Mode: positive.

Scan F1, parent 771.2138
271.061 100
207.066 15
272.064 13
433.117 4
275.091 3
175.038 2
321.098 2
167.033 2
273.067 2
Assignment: The ion is C37H39O18+. RT 4.3 min.
Peak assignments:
  207.066: C11H11O4+
  271.061: C15H11O5+

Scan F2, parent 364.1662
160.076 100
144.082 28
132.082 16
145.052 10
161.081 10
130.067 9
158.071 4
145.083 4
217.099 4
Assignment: C21H22N3O3+; most likely C21H21N3O3 as [M+H]+. No structure assigned. Likely class: Indoles and derivatives. RT 4.5 min.
Peak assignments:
  132.082: C9H10N+
  144.082: C10H10N+
  160.076: C10H10NO+

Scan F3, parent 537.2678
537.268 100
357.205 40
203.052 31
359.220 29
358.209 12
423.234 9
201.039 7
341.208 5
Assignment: C26H42NaO10+; most likely C26H42O10 as [M+Na]+. No structure assigned. RT 4.5 min.
Peak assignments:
  201.039: C8H9O6+
  357.205: C20H30NaO4+
  359.220: C20H32NaO4+
  537.268: C26H42NaO10+ precursor

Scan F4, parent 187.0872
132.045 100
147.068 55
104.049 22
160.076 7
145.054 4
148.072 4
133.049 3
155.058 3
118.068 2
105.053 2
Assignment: C11H11N2O+; most likely C11H10N2O as [M+H]+. No structure assigned. RT 5.0 min.
Peak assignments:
  104.049: C7H6N+
  132.045: C8H6NO+
  147.068: C9H9NO+•
  160.076: C10H10NO+
Possible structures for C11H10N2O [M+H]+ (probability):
  2-(5-methoxy-1H-indol-3-yl)acetonitrile, COc1ccc2[nH]cc(CC#N)c2c1 44%
  COc1ccc2c(CC#N)c[nH]c2c1 13%
  Caulilexin C, COn1cc(CC#N)c2ccccc21 4%
  COc1cccc2[nH]cc(CC#N)c12 4%
  something else 35%

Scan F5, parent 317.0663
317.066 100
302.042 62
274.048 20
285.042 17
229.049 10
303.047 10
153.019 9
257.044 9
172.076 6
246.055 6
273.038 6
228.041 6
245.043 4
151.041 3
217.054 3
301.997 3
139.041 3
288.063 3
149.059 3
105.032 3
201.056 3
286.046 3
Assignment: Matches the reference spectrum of Isorhamnetin. Formula C16H12O7, ion [M+H]+, structure COc1cc(-c2oc3cc(O)cc(O)c3c(=O)c2O)ccc1O. Ambiguous: Tamarixetin (COc1ccc(-c2oc3cc(O)cc(O)c3c(=O)c2O)cc1O) fits too. RT 5.0 min.
Peak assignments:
  153.019: C7H5O4+
  274.048: C14H10O6+•
  317.066: C16H13O7+ precursor

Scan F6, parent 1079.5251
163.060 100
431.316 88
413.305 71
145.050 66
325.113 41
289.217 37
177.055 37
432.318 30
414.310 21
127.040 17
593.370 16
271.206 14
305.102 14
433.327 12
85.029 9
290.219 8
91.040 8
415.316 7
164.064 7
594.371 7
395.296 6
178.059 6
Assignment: The ion is C51H83O24+. RT 5.9 min.
Peak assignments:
  85.029: C4H5O2+
  127.040: C6H7O3+
  145.050: C6H9O4+
  163.060: C6H11O5+
  177.055: C10H9O3+
  271.206: C19H27O+
  289.217: C19H29O2+
  305.102: C16H17O6+
  325.113: C12H21O10+
  395.296: C27H39O2+
  413.305: C27H41O3+
  431.316: C27H43O4+

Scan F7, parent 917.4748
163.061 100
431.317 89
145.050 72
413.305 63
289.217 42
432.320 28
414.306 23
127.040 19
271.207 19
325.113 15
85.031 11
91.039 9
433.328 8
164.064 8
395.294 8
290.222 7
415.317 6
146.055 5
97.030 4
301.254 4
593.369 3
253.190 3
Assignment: The ion is C45H73O19+. RT 6.0 min.
Peak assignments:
  91.039: C3H7O3+
  127.040: C6H7O3+
  145.050: C6H9O4+
  163.061: C6H11O5+
  271.207: C19H27O+
  289.217: C19H29O2+
  413.305: C27H41O3+
  431.317: C27H43O4+
Possible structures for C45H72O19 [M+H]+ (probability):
  C=C1CCC2(OC1)OC1CC3C4CCC5CC(OC6OC(CO)C(OC7OC(CO)C(O)C(O)C7OC7OC(CO)C(O)C(O)C7O)C(O)C6O)C(O)CC5(C)C4CCC3(C)C1C2C 8%
  C=C(CCC1=C(C)C2C(CC3C4CCC5CC(OC6OC(CO)C(O)C(O)C6OC6OC(CO)C(O)C(O)C6O)C(O)CC5(C)C4CCC32C)O1)COC1OC(CO)C(O)C(O)C1O 4%
  something else 88%

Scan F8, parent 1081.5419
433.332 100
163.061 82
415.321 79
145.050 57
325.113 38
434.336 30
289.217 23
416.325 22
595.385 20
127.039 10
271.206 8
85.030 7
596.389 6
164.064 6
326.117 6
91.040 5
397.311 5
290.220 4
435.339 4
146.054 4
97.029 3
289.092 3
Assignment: The ion is C51H85O24+. RT 6.0 min.
Peak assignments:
  85.030: C4H5O2+
  91.040: C3H7O3+
  127.039: C6H7O3+
  145.050: C6H9O4+
  163.061: C6H11O5+
  271.206: C19H27O+
  289.217: C19H29O2+
  325.113: C12H21O10+
  397.311: C27H41O2+
  415.321: C27H43O3+
  433.332: C27H45O4+
  595.385: C33H55O9+

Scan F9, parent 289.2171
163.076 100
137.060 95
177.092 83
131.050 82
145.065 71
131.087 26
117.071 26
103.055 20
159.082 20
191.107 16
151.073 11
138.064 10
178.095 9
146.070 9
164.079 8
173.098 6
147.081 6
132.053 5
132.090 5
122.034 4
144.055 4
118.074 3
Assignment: The ion is C19H29O2+. RT 6.3 min.
Peak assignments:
  103.055: C8H7+
  117.071: C9H9+
  131.050: C9H7O+
  131.087: C10H11+
  137.060: C8H9O2+
  145.065: C10H9O+
  147.081: C10H11O+
  163.076: C10H11O2+
  173.098: C12H13O+
  177.092: C11H13O2+
  191.107: C12H15O2+

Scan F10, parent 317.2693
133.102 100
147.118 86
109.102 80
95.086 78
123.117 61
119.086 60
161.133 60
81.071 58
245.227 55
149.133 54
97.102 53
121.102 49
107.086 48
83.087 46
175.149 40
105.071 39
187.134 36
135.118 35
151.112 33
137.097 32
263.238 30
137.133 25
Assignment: C18H37O4+; most likely C18H36O4 as [M+H]+. No structure assigned. Likely class: Fatty Acyls. RT 6.4 min.
Peak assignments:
  81.071: C6H9+
  95.086: C7H11+
  97.102: C7H13+
  105.071: C8H9+
  107.086: C8H11+
  109.102: C8H13+
  119.086: C9H11+
  121.102: C9H13+
  123.117: C9H15+
  133.102: C10H13+
  135.118: C10H15+
  137.097: C9H13O+
  137.133: C10H17+
  147.118: C11H15+
  149.133: C11H17+
  151.112: C10H15O+
  161.133: C12H17+
  187.134: C10H19O3+
  245.227: C18H29+
  263.238: C18H31O+

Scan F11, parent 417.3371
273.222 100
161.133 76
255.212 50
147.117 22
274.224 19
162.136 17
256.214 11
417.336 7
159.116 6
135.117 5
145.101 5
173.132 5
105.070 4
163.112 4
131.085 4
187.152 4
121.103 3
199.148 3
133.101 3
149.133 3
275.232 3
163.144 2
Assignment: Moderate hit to Tigogenin, CC1CCC2(OC1)OC1CC3C4CCC5CC(O)CCC5(C)C4CCC3(C)C1C2C; C27H44O3 as [M+H]+. The formula is firmer than the structure. RT 6.5 min.
Peak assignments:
  105.070: C8H9+
  121.103: C9H13+
  131.085: C10H11+
  135.117: C10H15+
  145.101: C11H13+
  147.117: C11H15+
  161.133: C12H17+
  255.212: C19H27+
  273.222: C19H29O+
  417.336: C27H45O3+ precursor

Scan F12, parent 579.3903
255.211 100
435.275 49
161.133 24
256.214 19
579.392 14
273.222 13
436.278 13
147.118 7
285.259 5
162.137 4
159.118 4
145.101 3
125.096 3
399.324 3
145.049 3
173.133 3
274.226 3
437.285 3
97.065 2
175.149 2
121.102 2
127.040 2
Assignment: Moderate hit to Timosaponin a1, C1C(OC2OC(CO)C(O)C(O)C2O)CCC2(C)C1CCC1C2CCC2(C)C1CC1OC3(CCC(C)CO3)C(C)C12; C33H54O8 as [M+H]+. The formula is firmer than the structure. RT 6.5 min.
Peak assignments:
  121.102: C9H13+
  127.040: C6H7O3+
  145.101: C11H13+
  147.118: C11H15+
  159.118: C12H15+
  161.133: C12H17+
  173.133: C13H17+
  255.211: C19H27+
  273.222: C19H29O+
  285.259: C21H33+
  435.275: C25H39O6+
  579.392: C33H55O8+ precursor

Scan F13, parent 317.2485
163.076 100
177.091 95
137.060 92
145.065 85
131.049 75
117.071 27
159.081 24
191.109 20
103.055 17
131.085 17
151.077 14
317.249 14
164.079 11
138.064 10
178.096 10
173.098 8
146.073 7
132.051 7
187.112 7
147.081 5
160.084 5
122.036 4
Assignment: The ion is C21H33O2+. RT 7.0 min.
Peak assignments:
  103.055: C8H7+
  117.071: C9H9+
  131.049: C9H7O+
  131.085: C10H11+
  137.060: C8H9O2+
  145.065: C10H9O+
  147.081: C10H11O+
  151.077: C9H11O2+
  159.081: C11H11O+
  163.076: C10H11O2+
  177.091: C11H13O2+
  187.112: C13H15O+
  317.249: C21H33O2+ precursor
Possible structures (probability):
  CCCCCCCCCC=CC(O)CCc1ccc(O)c(OC)c1 as [M+H-H2O]+ (in silico) 6%
  1-(4-hydroxy-3-methoxyphenyl)tetradecane-3,5-diol, CCCCCCCCCC(O)CC(O)CCc1ccc(O)c(OC)c1 as [M+H-2H2O]+ 5%
  something else 89%

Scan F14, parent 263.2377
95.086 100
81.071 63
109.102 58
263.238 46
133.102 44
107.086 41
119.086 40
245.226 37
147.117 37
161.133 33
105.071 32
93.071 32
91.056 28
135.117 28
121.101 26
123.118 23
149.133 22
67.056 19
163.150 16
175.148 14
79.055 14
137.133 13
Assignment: The ion is C18H31O+. RT 7.2 min.
Peak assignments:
  79.055: C6H7+
  81.071: C6H9+
  91.056: C7H7+
  93.071: C7H9+
  95.086: C7H11+
  105.071: C8H9+
  107.086: C8H11+
  109.102: C8H13+
  119.086: C9H11+
  121.101: C9H13+
  123.118: C9H15+
  133.102: C10H13+
  135.117: C10H15+
  137.133: C10H17+
  147.117: C11H15+
  149.133: C11H17+
  161.133: C12H17+
  163.150: C12H19+
  263.238: C18H31O+ precursor

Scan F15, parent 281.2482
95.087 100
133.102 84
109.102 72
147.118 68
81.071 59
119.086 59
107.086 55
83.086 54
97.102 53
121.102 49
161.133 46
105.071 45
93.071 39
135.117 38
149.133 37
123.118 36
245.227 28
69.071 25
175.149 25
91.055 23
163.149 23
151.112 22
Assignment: The ion is C18H33O2+. RT 7.2 min.
Peak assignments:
  81.071: C6H9+
  83.086: C6H11+
  91.055: C7H7+
  93.071: C7H9+
  95.087: C7H11+
  97.102: C7H13+
  105.071: C8H9+
  107.086: C8H11+
  109.102: C8H13+
  119.086: C9H11+
  121.102: C9H13+
  123.118: C9H15+
  133.102: C10H13+
  135.117: C10H15+
  147.118: C11H15+
  149.133: C11H17+
  151.112: C10H15O+
  163.149: C12H19+
  245.227: C18H29+

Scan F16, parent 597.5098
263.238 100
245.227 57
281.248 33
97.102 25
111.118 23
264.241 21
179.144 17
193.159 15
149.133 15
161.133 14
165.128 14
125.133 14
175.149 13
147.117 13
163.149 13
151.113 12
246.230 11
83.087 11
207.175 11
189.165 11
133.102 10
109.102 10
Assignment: The ion is C36H69O6+. RT 7.2 min.
Peak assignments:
  83.087: C6H11+
  97.102: C7H13+
  109.102: C8H13+
  111.118: C8H15+
  125.133: C9H17+
  133.102: C10H13+
  147.117: C11H15+
  149.133: C11H17+
  151.113: C10H15O+
  161.133: C12H17+
  163.149: C12H19+
  165.128: C11H17O+
  175.149: C13H19+
  179.144: C12H19O+
  189.165: C14H21+
  193.159: C13H21O+
  207.175: C14H23O+
  245.227: C18H29+
  263.238: C18H31O+
  281.248: C18H33O2+

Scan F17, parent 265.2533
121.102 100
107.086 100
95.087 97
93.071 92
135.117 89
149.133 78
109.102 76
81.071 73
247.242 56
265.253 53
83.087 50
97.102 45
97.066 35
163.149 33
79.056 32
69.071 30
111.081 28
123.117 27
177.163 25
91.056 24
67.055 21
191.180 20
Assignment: The ion is C18H33O+. RT 7.7 min.
Peak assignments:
  67.055: C5H7+
  83.087: C6H11+
  93.071: C7H9+
  95.087: C7H11+
  97.066: C6H9O+
  97.102: C7H13+
  107.086: C8H11+
  109.102: C8H13+
  111.081: C7H11O+
  121.102: C9H13+
  123.117: C9H15+
  135.117: C10H15+
  149.133: C11H17+
  163.149: C12H19+
  191.180: C14H23+
  247.242: C18H31+
  265.253: C18H33O+ precursor

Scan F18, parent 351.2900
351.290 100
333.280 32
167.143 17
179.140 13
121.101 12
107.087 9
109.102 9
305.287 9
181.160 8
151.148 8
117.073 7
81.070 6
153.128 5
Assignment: C22H39O3+; most likely C22H38O3 as [M+H]+. No structure assigned. RT 9.2 min.
Peak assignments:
  81.070: C6H9+
  109.102: C8H13+
  121.101: C9H13+
  153.128: C10H17O+
  167.143: C11H19O+
  181.160: C12H21O+
  333.280: C22H37O2+
  351.290: C22H39O3+ precursor
Possible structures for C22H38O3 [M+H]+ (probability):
  3,4-Dimethyl-5-pentyl-2-furanundecanoic acid, CCCCCc1oc(CCCCCCCCCCC(=O)O)c(C)c1C 50%
  something else 50%

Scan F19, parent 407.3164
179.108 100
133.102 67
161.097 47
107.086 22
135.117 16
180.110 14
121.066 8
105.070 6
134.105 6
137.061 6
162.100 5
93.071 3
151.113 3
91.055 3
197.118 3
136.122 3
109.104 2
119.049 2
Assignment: C25H43O4+; most likely C25H42O4 as [M+H]+. No structure assigned. RT 9.6 min.
Peak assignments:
  105.070: C8H9+
  107.086: C8H11+
  121.066: C8H9O+
  133.102: C10H13+
  135.117: C10H15+
  137.061: C8H9O2+
  161.097: C11H13O+
  179.108: C11H15O2+
Possible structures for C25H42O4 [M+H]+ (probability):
  CCCCCCCCCCCCCC(=O)OC1CC(C)(C)C2=CC(=O)OC2(C)C1 (in silico) 21%
  something else 79%

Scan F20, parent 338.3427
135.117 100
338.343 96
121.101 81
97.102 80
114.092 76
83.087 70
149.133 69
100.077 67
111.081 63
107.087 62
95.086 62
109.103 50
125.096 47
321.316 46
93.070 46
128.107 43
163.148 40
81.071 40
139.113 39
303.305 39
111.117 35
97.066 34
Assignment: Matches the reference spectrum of FA 22:1 amide: C22H43NO, ion [M+H]+. RT 9.7 min.
Peak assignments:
  83.087: C6H11+
  93.070: C7H9+
  95.086: C7H11+
  97.066: C6H9O+
  97.102: C7H13+
  100.077: C5H10NO+
  107.087: C8H11+
  111.081: C7H11O+
  111.117: C8H15+
  114.092: C6H12NO+
  121.101: C9H13+
  125.096: C8H13O+
  128.107: C7H14NO+
  135.117: C10H15+
  139.113: C9H15O+
  149.133: C11H17+
  163.148: C12H19+
  303.305: C22H39+
  321.316: C22H41O+
  338.343: C22H44NO+ precursor

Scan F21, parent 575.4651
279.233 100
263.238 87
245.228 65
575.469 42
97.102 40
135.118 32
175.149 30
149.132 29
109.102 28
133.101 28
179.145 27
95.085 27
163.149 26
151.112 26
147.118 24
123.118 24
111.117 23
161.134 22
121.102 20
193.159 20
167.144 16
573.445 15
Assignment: The ion is C34H64NaO5+. Another ion of the same compound would help confirm this. RT 10.2 min.
Peak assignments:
  95.085: C7H11+
  97.102: C7H13+
  109.102: C8H13+
  111.117: C8H15+
  121.102: C9H13+
  123.118: C9H15+
  133.101: C10H13+
  147.118: C11H15+
  151.112: C10H15O+
  161.134: C12H17+
  163.149: C12H19+
  167.144: C11H19O+
  175.149: C13H19+
  193.159: C13H21O+
  245.228: C18H29+
  263.238: C18H31O+
  279.233: C18H31O2+
  575.469: C34H64NaO5+ precursor

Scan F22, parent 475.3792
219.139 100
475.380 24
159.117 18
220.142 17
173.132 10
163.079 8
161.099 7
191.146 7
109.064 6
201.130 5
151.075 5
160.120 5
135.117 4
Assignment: The ion is C30H51O4+. RT 10.6 min.
Peak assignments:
  109.064: C7H9O+
  159.117: C12H15+
  173.132: C13H17+
  219.139: C14H19O2+
  475.380: C30H51O4+ precursor

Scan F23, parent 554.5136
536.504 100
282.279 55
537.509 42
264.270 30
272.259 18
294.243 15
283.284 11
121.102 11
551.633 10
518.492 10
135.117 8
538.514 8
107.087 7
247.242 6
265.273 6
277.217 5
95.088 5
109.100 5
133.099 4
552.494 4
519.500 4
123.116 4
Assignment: C34H68NO4+; most likely C34H67NO4 as [M+H]+. No structure assigned. Likely class: Sphingolipids. RT 10.8 min.
Peak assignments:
  107.087: C8H11+
  121.102: C9H13+
  135.117: C10H15+
  264.270: C18H34N+
  272.259: C16H34NO2+
  277.217: C18H29O2+
  282.279: C18H36NO+
  294.243: C18H32NO2+
  536.504: C34H66NO3+

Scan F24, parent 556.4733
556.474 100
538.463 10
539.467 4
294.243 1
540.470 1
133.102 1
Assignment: The ion is C36H62NO3+. RT 11.1 min.
Peak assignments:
  133.102: C10H13+
  538.463: C36H60NO2+
  556.474: C36H62NO3+ precursor

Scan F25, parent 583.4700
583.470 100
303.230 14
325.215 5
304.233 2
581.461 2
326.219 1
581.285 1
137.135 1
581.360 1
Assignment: The ion is C36H64NaO4+. Another ion of the same compound would help confirm this. RT 11.3 min.
Peak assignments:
  303.230: C18H32NaO2+
  325.215: C20H30NaO2+
  583.470: C36H64NaO4+ precursor

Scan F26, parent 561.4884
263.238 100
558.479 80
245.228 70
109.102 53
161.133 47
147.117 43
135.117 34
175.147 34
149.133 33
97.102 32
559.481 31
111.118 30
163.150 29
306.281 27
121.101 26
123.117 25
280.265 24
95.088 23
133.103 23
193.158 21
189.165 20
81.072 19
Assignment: The ion is C36H65O4+. RT 11.3 min.
Peak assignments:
  97.102: C7H13+
  109.102: C8H13+
  111.118: C8H15+
  123.117: C9H15+
  135.117: C10H15+
  147.117: C11H15+
  149.133: C11H17+
  161.133: C12H17+
  189.165: C14H21+
  245.228: C18H29+
  263.238: C18H31O+

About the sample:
Source given for the study: food metagenome
Instrument: maXis
Study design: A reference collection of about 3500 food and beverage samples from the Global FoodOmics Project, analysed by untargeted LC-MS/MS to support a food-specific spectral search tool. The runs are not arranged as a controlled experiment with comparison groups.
Extract: ethanol
Material: food and beverage
Method: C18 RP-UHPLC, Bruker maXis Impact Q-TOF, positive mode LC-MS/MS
Title: Global Foodomics dataset 3500
